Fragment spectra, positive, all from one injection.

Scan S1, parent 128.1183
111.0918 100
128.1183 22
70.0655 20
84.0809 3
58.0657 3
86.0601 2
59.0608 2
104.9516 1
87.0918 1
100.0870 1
The ion is C6H14N3+. tR 9.8 min.
Candidates for C6H13N3 [M+H]+, with the chance of each: (2-methyl-1,4,5,6-tetrahydropyrimidin-6-yl)methanamine, CC1=NCCC(CN)N1 (0.13) | 3-(3-aminopropylamino)propanenitrile, N#CCCNCCCN (0.06) | something else (0.81)
Peak formulas, by exact mass: 70.0655 = C4H8N+ loss of C2H6N2 | 111.0918 = C6H11N2+ loss of NH3 | 128.1183 = C6H14N3+ precursor

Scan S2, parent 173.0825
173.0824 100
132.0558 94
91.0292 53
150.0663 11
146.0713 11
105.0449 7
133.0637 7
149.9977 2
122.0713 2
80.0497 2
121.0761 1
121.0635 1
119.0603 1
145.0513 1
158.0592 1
The ion is C9H9N4+. tR 9.8 min.
Peak formulas, by exact mass: 91.0292 = C5H3N2+ loss of C4H6N2 | 105.0449 = C6H5N2+ loss of C3H4N2 | 132.0558 = C7H6N3+ loss of C2H3N | 146.0713 = C8H8N3+ loss of HCN | 173.0824 = C9H9N4+ precursor

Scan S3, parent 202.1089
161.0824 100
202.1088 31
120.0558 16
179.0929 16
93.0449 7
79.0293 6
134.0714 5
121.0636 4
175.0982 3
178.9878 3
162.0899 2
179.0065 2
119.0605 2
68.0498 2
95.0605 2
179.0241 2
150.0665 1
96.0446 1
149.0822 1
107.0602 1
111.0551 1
The ion is C10H12N5+. tR 9.8 min.
Peak formulas, by exact mass: 79.0293 = C4H3N2+ loss of C6H9N3 | 93.0449 = C5H5N2+ loss of C5H7N3 | 120.0558 = C6H6N3+ loss of C4H6N2 | 134.0714 = C7H8N3+ loss of C3H4N2 | 161.0824 = C8H9N4+ loss of C2H3N | 202.1088 = C10H12N5+ precursor

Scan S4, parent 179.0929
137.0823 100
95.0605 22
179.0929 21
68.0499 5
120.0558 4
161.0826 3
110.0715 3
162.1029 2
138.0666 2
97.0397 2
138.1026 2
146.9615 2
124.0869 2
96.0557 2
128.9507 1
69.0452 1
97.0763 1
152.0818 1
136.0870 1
The ion is C8H11N4O+. tR 9.8 min.
Peak formulas, by exact mass: 68.0499 = C4H6N+ loss of C4H5N3O | 95.0605 = C5H7N2+ loss of C3H4N2O | 137.0823 = C6H9N4+ loss of C2H2O | 179.0929 = C8H11N4O+ precursor

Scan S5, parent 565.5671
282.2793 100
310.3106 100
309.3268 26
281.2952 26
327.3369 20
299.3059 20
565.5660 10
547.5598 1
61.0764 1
Ion C36H73N2O2+, likely [M+H]+ of C36H72N2O2; structure open. Class: Fatty Acyls. tR 9.8 min.
Candidates for C36H72N2O2 [M+H]+, with the chance of each: N-[2-(hexadecanoylamino)ethyl]octadecanamide, CCCCCCCCCCCCCCCCCC(=O)NCCNC(=O)CCCCCCCCCCCCCCC (0.54) | something else (0.46)
Peak formulas, by exact mass: 281.2952 = C18H37N2+ | 282.2793 = C18H36NO+ | 299.3059 = C18H39N2O+ | 309.3268 = C20H41N2+ | 310.3106 = C20H40NO+ | 327.3369 = C20H43N2O+ | 565.5660 = C36H73N2O2+ precursor

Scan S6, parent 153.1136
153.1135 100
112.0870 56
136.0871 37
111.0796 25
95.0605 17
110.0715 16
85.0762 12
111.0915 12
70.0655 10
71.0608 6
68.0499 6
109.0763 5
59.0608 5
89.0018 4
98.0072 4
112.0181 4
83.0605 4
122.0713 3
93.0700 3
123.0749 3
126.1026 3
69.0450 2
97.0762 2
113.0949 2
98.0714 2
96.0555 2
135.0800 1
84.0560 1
The ion is C7H13N4+. tR 9.9 min.
Peak formulas, by exact mass: 59.0608 = C2H7N2+ loss of C5H6N2 | 68.0499 = C4H6N+ loss of C3H7N3 | 69.0450 = C3H5N2+ loss of C4H8N2 | 70.0655 = C4H8N+ loss of C3H5N3 | 71.0608 = C3H7N2+ loss of C4H6N2 | 83.0605 = C4H7N2+ loss of C3H6N2 | 85.0762 = C4H9N2+ loss of C3H4N2 | 95.0605 = C5H7N2+ loss of C2H6N2 | 97.0762 = C5H9N2+ loss of C2H4N2 | 109.0763 = C6H9N2+ loss of CH4N2 | 110.0715 = C5H8N3+ loss of C2H5N | 111.0915 = C6H11N2+ loss of CH2N2 | 112.0870 = C5H10N3+ loss of C2H3N | 122.0713 = C6H8N3+ loss of CH5N | 126.1026 = C6H12N3+ loss of HCN | 136.0871 = C7H10N3+ loss of NH3 | 153.1135 = C7H13N4+ precursor

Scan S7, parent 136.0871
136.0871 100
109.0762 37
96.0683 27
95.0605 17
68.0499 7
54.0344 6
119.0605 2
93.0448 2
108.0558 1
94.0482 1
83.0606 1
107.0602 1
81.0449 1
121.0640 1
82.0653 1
The ion is C7H10N3+. tR 9.9 min.
Peak formulas, by exact mass: 54.0344 = C3H4N+ loss of C4H6N2 | 68.0499 = C4H6N+ loss of C3H4N2 | 93.0448 = C5H5N2+ loss of C2H5N | 95.0605 = C5H7N2+ loss of C2H3N | 109.0762 = C6H9N2+ loss of HCN | 119.0605 = C7H7N2+ loss of NH3 | 136.0871 = C7H10N3+ precursor

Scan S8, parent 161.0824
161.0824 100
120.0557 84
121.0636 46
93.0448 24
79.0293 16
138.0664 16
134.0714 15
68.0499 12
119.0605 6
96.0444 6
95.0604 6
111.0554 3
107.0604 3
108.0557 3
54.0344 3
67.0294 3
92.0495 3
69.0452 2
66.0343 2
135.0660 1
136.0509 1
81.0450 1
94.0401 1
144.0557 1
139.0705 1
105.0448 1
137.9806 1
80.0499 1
The ion is C8H9N4+. tR 9.9 min.
Peak formulas, by exact mass: 68.0499 = C4H6N+ loss of C4H3N3 | 79.0293 = C4H3N2+ loss of C4H6N2 | 93.0448 = C5H5N2+ loss of C3H4N2 | 95.0604 = C5H7N2+ loss of C3H2N2 | 107.0604 = C6H7N2+ loss of C2H2N2 | 119.0605 = C7H7N2+ loss of CH2N2 | 120.0557 = C6H6N3+ loss of C2H3N | 121.0636 = C6H7N3+• | 134.0714 = C7H8N3+ loss of HCN | 161.0824 = C8H9N4+ precursor

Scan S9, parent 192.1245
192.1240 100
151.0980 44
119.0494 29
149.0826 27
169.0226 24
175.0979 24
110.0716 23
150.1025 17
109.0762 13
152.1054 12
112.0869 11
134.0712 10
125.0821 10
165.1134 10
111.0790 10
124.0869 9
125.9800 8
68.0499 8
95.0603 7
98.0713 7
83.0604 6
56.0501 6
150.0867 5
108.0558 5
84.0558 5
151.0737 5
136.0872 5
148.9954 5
The ion is C9H14N5+. tR 10.0 min.
Peak formulas, by exact mass: 56.0501 = C3H6N+ loss of C6H8N4 | 68.0499 = C4H6N+ loss of C5H8N4 | 83.0604 = C4H7N2+ loss of C5H7N3 | 84.0558 = C3H6N3+ loss of C6H8N2 | 95.0603 = C5H7N2+ loss of C4H7N3 | 98.0713 = C4H8N3+ loss of C5H6N2 | 108.0558 = C5H6N3+ loss of C4H8N2 | 109.0762 = C6H9N2+ loss of C3H5N3 | 110.0716 = C5H8N3+ loss of C4H6N2 | 112.0869 = C5H10N3+ loss of C4H4N2 | 124.0869 = C6H10N3+ loss of C3H4N2 | 125.0821 = C5H9N4+ loss of C4H5N | 134.0712 = C7H8N3+ loss of C2H6N2 | 136.0872 = C7H10N3+ loss of C2H4N2 | 149.0826 = C7H9N4+ loss of C2H5N | 150.1025 = C8H12N3+ loss of CH2N2 | 151.0980 = C7H11N4+ loss of C2H3N | 152.1054 = C7H12N4+• | 165.1134 = C8H13N4+ loss of HCN | 175.0979 = C9H11N4+ loss of NH3 | 192.1240 = C9H14N5+ precursor

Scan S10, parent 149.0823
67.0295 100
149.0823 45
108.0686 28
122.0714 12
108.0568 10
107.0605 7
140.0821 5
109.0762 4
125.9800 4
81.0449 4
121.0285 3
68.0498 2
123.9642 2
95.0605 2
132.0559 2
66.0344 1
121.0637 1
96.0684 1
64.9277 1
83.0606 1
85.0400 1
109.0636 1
The ion is C7H9N4+. tR 10.0 min.
Peak formulas, by exact mass: 67.0295 = C3H3N2+ loss of C4H6N2 | 107.0605 = C6H7N2+ loss of CH2N2 | 108.0568 = C5H6N3+ loss of C2H3N | 108.0686 = C6H8N2+• | 122.0714 = C6H8N3+ loss of HCN | 149.0823 = C7H9N4+ precursor

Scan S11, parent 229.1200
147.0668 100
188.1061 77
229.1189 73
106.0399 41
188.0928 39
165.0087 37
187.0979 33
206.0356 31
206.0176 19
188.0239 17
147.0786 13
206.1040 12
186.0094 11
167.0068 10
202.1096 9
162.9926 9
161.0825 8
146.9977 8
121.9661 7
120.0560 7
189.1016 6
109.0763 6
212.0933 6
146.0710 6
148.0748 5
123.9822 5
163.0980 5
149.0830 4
The ion is C11H13N6+. Another ion of the same compound would help confirm this. tR 10.0 min.
Peak formulas, by exact mass: 106.0399 = C5H4N3+ loss of C6H9N3 | 109.0763 = C6H9N2+ loss of C5H4N4 | 120.0560 = C6H6N3+ loss of C5H7N3 | 146.0710 = C8H8N3+ loss of C3H5N3 | 147.0668 = C7H7N4+ loss of C4H6N2 | 147.0786 = C8H9N3+• | 161.0825 = C8H9N4+ loss of C3H4N2 | 163.0980 = C8H11N4+ loss of C3H2N2 | 187.0979 = C10H11N4+ loss of CH2N2 | 188.0928 = C9H10N5+ loss of C2H3N | 188.1061 = C10H12N4+• | 202.1096 = C10H12N5+ loss of HCN | 212.0933 = C11H10N5+ loss of NH3 | 229.1189 = C11H13N6+ precursor

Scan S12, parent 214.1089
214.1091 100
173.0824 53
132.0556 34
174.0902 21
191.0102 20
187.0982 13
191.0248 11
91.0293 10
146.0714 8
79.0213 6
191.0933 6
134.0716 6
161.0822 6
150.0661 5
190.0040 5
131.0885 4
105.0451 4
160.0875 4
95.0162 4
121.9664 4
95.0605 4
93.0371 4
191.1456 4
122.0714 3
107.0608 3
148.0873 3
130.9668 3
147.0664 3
The ion is C11H12N5+. Another ion of the same compound would help confirm this. tR 10.0 min.
Peak formulas, by exact mass: 91.0293 = C5H3N2+ loss of C6H9N3 | 95.0605 = C5H7N2+ loss of C6H5N3 | 105.0451 = C6H5N2+ loss of C5H7N3 | 107.0608 = C6H7N2+ loss of C5H5N3 | 122.0714 = C6H8N3+ loss of C5H4N2 | 132.0556 = C7H6N3+ loss of C4H6N2 | 134.0716 = C7H8N3+ loss of C4H4N2 | 146.0714 = C8H8N3+ loss of C3H4N2 | 147.0664 = C7H7N4+ loss of C4H5N | 148.0873 = C8H10N3+ loss of C3H2N2 | 160.0875 = C9H10N3+ loss of C2H2N2 | 161.0822 = C8H9N4+ loss of C3H3N | 173.0824 = C9H9N4+ loss of C2H3N | 174.0902 = C9H10N4+• | 187.0982 = C10H11N4+ loss of HCN | 214.1091 = C11H12N5+ precursor

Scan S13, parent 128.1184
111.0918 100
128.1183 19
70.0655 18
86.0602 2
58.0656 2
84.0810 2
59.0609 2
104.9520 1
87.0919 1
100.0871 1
The ion is C6H14N3+. tR 10.1 min.
Candidates for C6H13N3 [M+H]+, with the chance of each: (2-methyl-1,4,5,6-tetrahydropyrimidin-6-yl)methanamine, CC1=NCCC(CN)N1 (0.13) | 3-(3-aminopropylamino)propanenitrile, N#CCCNCCCN (0.06) | something else (0.81)
Peak formulas, by exact mass: 70.0655 = C4H8N+ loss of C2H6N2 | 111.0918 = C6H11N2+ loss of NH3 | 128.1183 = C6H14N3+ precursor

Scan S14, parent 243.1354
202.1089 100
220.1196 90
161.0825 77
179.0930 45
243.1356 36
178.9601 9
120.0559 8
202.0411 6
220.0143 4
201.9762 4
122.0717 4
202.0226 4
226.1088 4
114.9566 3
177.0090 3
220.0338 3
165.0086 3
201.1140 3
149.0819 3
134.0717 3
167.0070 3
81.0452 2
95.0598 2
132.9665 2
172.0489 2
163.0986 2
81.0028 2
The ion is C12H15N6+. Another ion of the same compound would help confirm this. tR 10.1 min.
Peak formulas, by exact mass: 120.0559 = C6H6N3+ loss of C6H9N3 | 161.0825 = C8H9N4+ loss of C4H6N2 | 202.1089 = C10H12N5+ loss of C2H3N | 243.1356 = C12H15N6+ precursor

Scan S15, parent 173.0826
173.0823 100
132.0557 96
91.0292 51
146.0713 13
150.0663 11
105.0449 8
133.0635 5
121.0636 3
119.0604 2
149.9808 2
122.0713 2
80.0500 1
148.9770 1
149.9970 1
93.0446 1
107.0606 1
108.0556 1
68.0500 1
The ion is C9H9N4+. tR 10.2 min.
Peak formulas, by exact mass: 91.0292 = C5H3N2+ loss of C4H6N2 | 105.0449 = C6H5N2+ loss of C3H4N2 | 132.0557 = C7H6N3+ loss of C2H3N | 146.0713 = C8H8N3+ loss of HCN | 173.0823 = C9H9N4+ precursor

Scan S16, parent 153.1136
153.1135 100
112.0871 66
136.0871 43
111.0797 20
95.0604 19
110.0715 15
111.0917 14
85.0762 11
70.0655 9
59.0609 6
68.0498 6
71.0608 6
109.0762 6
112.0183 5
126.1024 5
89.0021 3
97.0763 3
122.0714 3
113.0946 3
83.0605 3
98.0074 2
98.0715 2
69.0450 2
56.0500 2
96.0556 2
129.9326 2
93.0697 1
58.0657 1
The ion is C7H13N4+. tR 10.2 min.
Peak formulas, by exact mass: 59.0609 = C2H7N2+ loss of C5H6N2 | 68.0498 = C4H6N+ loss of C3H7N3 | 70.0655 = C4H8N+ loss of C3H5N3 | 71.0608 = C3H7N2+ loss of C4H6N2 | 83.0605 = C4H7N2+ loss of C3H6N2 | 85.0762 = C4H9N2+ loss of C3H4N2 | 95.0604 = C5H7N2+ loss of C2H6N2 | 97.0763 = C5H9N2+ loss of C2H4N2 | 109.0762 = C6H9N2+ loss of CH4N2 | 110.0715 = C5H8N3+ loss of C2H5N | 111.0917 = C6H11N2+ loss of CH2N2 | 112.0871 = C5H10N3+ loss of C2H3N | 122.0714 = C6H8N3+ loss of CH5N | 126.1024 = C6H12N3+ loss of HCN | 136.0871 = C7H10N3+ loss of NH3 | 153.1135 = C7H13N4+ precursor

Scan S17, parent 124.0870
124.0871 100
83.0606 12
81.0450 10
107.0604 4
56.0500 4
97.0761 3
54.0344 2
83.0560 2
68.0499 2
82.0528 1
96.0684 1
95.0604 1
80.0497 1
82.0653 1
The ion is C6H10N3+. tR 10.3 min.
Peak formulas, by exact mass: 54.0344 = C3H4N+ loss of C3H6N2 | 56.0500 = C3H6N+ loss of C3H4N2 | 68.0499 = C4H6N+ loss of C2H4N2 | 80.0497 = C5H6N+ loss of CH4N2 | 81.0450 = C4H5N2+ loss of C2H5N | 82.0653 = C5H8N+ loss of CH2N2 | 83.0606 = C4H7N2+ loss of C2H3N | 95.0604 = C5H7N2+ loss of CH3N | 97.0761 = C5H9N2+ loss of HCN | 107.0604 = C6H7N2+ loss of NH3 | 124.0871 = C6H10N3+ precursor

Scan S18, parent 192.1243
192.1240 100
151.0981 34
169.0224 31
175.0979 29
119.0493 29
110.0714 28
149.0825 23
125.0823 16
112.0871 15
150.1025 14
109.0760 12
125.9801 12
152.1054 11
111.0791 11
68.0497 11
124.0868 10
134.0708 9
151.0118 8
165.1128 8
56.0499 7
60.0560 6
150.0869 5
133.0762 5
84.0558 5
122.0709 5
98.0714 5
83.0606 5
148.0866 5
The ion is C9H14N5+. tR 10.4 min.
Peak formulas, by exact mass: 56.0499 = C3H6N+ loss of C6H8N4 | 68.0497 = C4H6N+ loss of C5H8N4 | 83.0606 = C4H7N2+ loss of C5H7N3 | 84.0558 = C3H6N3+ loss of C6H8N2 | 98.0714 = C4H8N3+ loss of C5H6N2 | 109.0760 = C6H9N2+ loss of C3H5N3 | 110.0714 = C5H8N3+ loss of C4H6N2 | 112.0871 = C5H10N3+ loss of C4H4N2 | 122.0709 = C6H8N3+ loss of C3H6N2 | 124.0868 = C6H10N3+ loss of C3H4N2 | 125.0823 = C5H9N4+ loss of C4H5N | 133.0762 = C8H9N2+ loss of CH5N3 | 134.0708 = C7H8N3+ loss of C2H6N2 | 148.0866 = C8H10N3+ loss of CH4N2 | 149.0825 = C7H9N4+ loss of C2H5N | 150.1025 = C8H12N3+ loss of CH2N2 | 151.0981 = C7H11N4+ loss of C2H3N | 152.1054 = C7H12N4+• | 165.1128 = C8H13N4+ loss of HCN | 175.0979 = C9H11N4+ loss of NH3 | 192.1240 = C9H14N5+ precursor

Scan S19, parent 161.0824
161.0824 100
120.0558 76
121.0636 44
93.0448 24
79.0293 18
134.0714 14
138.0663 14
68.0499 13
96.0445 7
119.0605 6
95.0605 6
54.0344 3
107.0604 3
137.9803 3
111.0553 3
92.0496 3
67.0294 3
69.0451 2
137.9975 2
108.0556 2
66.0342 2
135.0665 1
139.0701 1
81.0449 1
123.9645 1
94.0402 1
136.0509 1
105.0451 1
The ion is C8H9N4+. tR 10.4 min.
Peak formulas, by exact mass: 54.0344 = C3H4N+ loss of C5H5N3 | 68.0499 = C4H6N+ loss of C4H3N3 | 79.0293 = C4H3N2+ loss of C4H6N2 | 93.0448 = C5H5N2+ loss of C3H4N2 | 95.0605 = C5H7N2+ loss of C3H2N2 | 107.0604 = C6H7N2+ loss of C2H2N2 | 119.0605 = C7H7N2+ loss of CH2N2 | 120.0558 = C6H6N3+ loss of C2H3N | 121.0636 = C6H7N3+• | 134.0714 = C7H8N3+ loss of HCN | 161.0824 = C8H9N4+ precursor

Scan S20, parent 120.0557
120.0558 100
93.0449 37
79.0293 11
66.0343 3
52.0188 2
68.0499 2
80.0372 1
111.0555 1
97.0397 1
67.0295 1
The ion is C6H6N3+. tR 10.5 min.
Peak formulas, by exact mass: 52.0188 = C3H2N+ loss of C3H4N2 | 66.0343 = C4H4N+ loss of C2H2N2 | 79.0293 = C4H3N2+ loss of C2H3N | 93.0449 = C5H5N2+ loss of HCN | 120.0558 = C6H6N3+ precursor

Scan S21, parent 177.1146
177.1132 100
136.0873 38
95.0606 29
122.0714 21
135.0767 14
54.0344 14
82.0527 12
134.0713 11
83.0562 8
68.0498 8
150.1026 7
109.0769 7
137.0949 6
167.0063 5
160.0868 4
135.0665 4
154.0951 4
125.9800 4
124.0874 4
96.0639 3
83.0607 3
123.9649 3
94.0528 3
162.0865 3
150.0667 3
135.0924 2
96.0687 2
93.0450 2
The ion is C9H13N4+. tR 10.5 min.
Peak formulas, by exact mass: 54.0344 = C3H4N+ loss of C6H9N3 | 68.0498 = C4H6N+ loss of C5H7N3 | 83.0607 = C4H7N2+ loss of C5H6N2 | 93.0450 = C5H5N2+ loss of C4H8N2 | 95.0606 = C5H7N2+ loss of C4H6N2 | 109.0769 = C6H9N2+ loss of C3H4N2 | 122.0714 = C6H8N3+ loss of C3H5N | 124.0874 = C6H10N3+ loss of C3H3N | 134.0713 = C7H8N3+ loss of C2H5N | 135.0665 = C6H7N4+ loss of C3H6 | 135.0924 = C8H11N2+ loss of CH2N2 | 136.0873 = C7H10N3+ loss of C2H3N | 137.0949 = C7H11N3+• | 150.1026 = C8H12N3+ loss of HCN | 160.0868 = C9H10N3+ loss of NH3 | 177.1132 = C9H13N4+ precursor

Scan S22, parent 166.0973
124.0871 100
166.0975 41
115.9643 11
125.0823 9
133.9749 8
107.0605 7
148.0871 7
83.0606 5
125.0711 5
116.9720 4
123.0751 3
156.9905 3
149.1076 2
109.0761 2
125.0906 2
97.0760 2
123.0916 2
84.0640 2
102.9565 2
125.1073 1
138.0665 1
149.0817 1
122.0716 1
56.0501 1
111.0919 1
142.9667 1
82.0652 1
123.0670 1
Ion C8H12N3O+, likely [M+H]+ of C8H11N3O; structure open. Class: Organonitrogen compounds. tR 10.6 min.
Candidates for C8H11N3O [M+H]+, with the chance of each: N-(4,6-dimethylpyrimidin-2-yl)acetamide, CC(=O)Nc1nc(C)cc(C)n1 (0.05) | N-(2,5-dimethylpyrimidin-4-yl)acetamide, CC(=O)Nc1nc(C)ncc1C (in silico) (0.05) | something else (0.90)
Peak formulas, by exact mass: 83.0606 = C4H7N2+ loss of C4H5NO | 107.0605 = C6H7N2+ loss of C2H5NO | 124.0871 = C6H10N3+ loss of C2H2O | 125.0711 = C6H9N2O+ loss of C2H3N | 148.0871 = C8H10N3+ loss of H2O | 166.0975 = C8H12N3O+ precursor

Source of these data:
Instrument: Q Exactive
Run type: blank
Method: positive mode, C8 column, Q Exactive
Data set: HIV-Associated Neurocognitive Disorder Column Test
